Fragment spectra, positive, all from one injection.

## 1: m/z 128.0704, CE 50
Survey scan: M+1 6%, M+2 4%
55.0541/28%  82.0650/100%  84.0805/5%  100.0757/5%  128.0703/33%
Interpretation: The ion is C6H10NO2+. Retention 13.6 min.
Peaks:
55.0541: C4H7+
82.0650: C5H8N+
84.0805: C5H10N+
100.0757: C5H10NO+
128.0703: C6H10NO2+ precursor
Structure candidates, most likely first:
O=C(O)C1=NCCCC1 as [M+H]+, p=0.31
Isoguvacine, O=C(O)C1=CCNCC1 as [M+H]+, p=0.07
O=C(O)C1CCC(O)CN1 as [M+H-H2O]+, p=0.04
4-Methylene-proline, C=C1CNC(C(=O)O)C1 as [M+H]+, p=0.04
not listed, p=0.54

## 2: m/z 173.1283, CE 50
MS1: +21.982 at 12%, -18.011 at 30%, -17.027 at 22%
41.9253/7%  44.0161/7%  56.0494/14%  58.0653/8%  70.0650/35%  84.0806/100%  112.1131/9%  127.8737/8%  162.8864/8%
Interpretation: The ion is C8H17N2O2+. Retention 13.6 min.
Peaks:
56.0494: C3H6N+
58.0653: C3H8N+
70.0650: C4H8N+
84.0806: C5H10N+
Structure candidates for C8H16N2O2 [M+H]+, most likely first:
2-amino-6-(ethylideneamino)hexanoic acid, CC=NCCCCC(N)C(=O)O, p=0.05
6-amino-2-(ethenylamino)hexanoic acid, C=CNC(CCCCN)C(=O)O, p=0.04
NC(CCCCN1CC1)C(=O)O (in silico), p=0.03
not listed, p=0.88

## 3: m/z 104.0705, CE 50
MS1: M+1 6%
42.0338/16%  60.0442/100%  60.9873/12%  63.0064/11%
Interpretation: The ion is C4H10NO2+. Retention 13.6 min.
Peaks:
42.0338: C2H4N+
60.0442: C2H6NO+

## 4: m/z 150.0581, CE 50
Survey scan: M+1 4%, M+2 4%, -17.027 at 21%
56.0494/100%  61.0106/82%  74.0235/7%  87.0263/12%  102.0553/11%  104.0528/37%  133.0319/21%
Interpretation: [M+H]+ of Methionine (C5H11NO2S); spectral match. CSCCC(N)C(=O)O Stereochemistry is not determined. Belongs to Organic acids and derivatives > Carboxylic acids and derivatives. Retention 13.6 min.
Peaks:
56.0494: C3H6N+
61.0106: C2H5S+
74.0235: C2H4NO2+
87.0263: C4H7S+
102.0553: C4H8NO2+
104.0528: C4H10NS+
133.0319: C5H9O2S+

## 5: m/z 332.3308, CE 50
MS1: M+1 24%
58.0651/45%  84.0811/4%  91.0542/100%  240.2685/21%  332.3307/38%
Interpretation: The ion is C23H42N+. Class: Benzene and substituted derivatives. Retention 13.6 min.
Peaks:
58.0651: C3H8N+
84.0811: C5H10N+
91.0542: C7H7+
240.2685: C16H34N+
332.3307: C23H42N+ precursor

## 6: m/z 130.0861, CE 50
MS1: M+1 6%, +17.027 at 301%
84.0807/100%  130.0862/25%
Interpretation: The ion is C6H12NO2+. Possibly formed in the source. Retention 13.6 min.
Peaks:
84.0807: C5H10N+
130.0862: C6H12NO2+ precursor

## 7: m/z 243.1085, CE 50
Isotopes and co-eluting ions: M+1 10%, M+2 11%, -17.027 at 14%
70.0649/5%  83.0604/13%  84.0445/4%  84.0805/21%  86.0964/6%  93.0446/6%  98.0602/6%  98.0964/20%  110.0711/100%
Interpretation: The ion is C9H15N4O4+. Retention 13.6 min.
Peaks:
70.0649: C4H8N+
83.0604: C4H7N2+
84.0445: C4H6NO+
84.0805: C5H10N+
86.0964: C5H12N+
93.0446: C5H5N2+
98.0602: C5H8NO+
98.0964: C6H12N+
110.0711: C5H8N3+

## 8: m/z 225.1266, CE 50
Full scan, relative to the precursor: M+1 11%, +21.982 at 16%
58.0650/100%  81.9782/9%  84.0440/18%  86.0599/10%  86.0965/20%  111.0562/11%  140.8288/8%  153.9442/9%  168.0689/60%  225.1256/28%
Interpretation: The ion is C8H21N2O3S+. Retention 13.5 min.
Peaks:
58.0650: C3H8N+
84.0440: C4H6NO+
86.0599: C4H8NO+
86.0965: C5H12N+
111.0562: C5H7N2O+
168.0689: C5H14NO3S+
225.1256: C8H21N2O3S+ precursor
Structure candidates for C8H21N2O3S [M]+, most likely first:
3-aminopropyl-dimethyl-(3-sulfopropyl)azanium, C[N+](C)(CCCN)CCCS(=O)(=O)O, p=0.30
not listed, p=0.70

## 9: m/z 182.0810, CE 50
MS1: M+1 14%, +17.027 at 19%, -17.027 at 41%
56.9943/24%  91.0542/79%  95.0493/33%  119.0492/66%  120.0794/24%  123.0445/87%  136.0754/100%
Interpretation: C9H11NO3, seen as [M+H]+. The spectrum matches Tyrosine, NC(Cc1ccc(O)cc1)C(=O)O (MSI level 2). (Organic acids and derivatives / Carboxylic acids and derivatives). Retention 13.6 min.
Peaks:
91.0542: C7H7+ benzyl/tropylium
95.0493: C6H7O+ from *c1ccc(O)cc1
119.0492: C8H7O+
123.0445: C7H7O2+
136.0754: C8H10NO+ tyrosine immonium

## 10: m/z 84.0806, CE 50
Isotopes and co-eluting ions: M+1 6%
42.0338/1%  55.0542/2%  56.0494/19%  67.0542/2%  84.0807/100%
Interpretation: The ion is C5H10N+. Retention 13.6 min.
Peaks:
42.0338: C2H4N+
55.0542: C4H7+
56.0494: C3H6N+
67.0542: C5H7+
84.0807: C5H10N+ precursor
Structure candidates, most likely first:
Prolinol, OCC1CCCN1 as [M+H-H2O]+, p=0.14
piperidin-3-ol, OC1CCCNC1 as [M+H-H2O]+, p=0.10
Tetrahydropyridine, C1=CNCCC1 as [M+H]+, p=0.05
not listed, p=0.71

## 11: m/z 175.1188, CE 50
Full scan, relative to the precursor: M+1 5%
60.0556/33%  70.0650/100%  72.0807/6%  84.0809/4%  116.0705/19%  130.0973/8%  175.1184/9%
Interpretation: [M+H]+ of Arginine (C6H14N4O2); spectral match. N=C(N)NCCCC(N)C(=O)O Stereochemistry is not determined. Compound class: Organic acids and derivatives > Carboxylic acids and derivatives. Retention 13.6 min.
Peaks:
70.0650: C4H8N+
72.0807: C4H10N+
116.0705: C5H10NO2+ from *CCCC(N)C(=O)O
130.0973: C5H12N3O+
175.1184: C6H15N4O2+ precursor

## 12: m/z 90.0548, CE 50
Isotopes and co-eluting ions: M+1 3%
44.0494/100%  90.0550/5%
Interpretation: The ion is C3H8NO2+. Retention 13.6 min.
Peaks:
44.0494: C2H6N+
90.0550: C3H8NO2+ precursor
Structure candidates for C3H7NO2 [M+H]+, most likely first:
Alanine, CC(N)C(=O)O, p=0.05
Sarcosine, CNCC(=O)O, p=0.04
beta-Alanine, NCCC(=O)O, p=0.04
not listed, p=0.87

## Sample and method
Sample origin: Escherichia coli
Instrument: Thermo Orbitrap Exploris 240
Sample metadata: material: culture supernatant; dose: 4x MIC; time: 2 h; strain: clinical isolate
Title: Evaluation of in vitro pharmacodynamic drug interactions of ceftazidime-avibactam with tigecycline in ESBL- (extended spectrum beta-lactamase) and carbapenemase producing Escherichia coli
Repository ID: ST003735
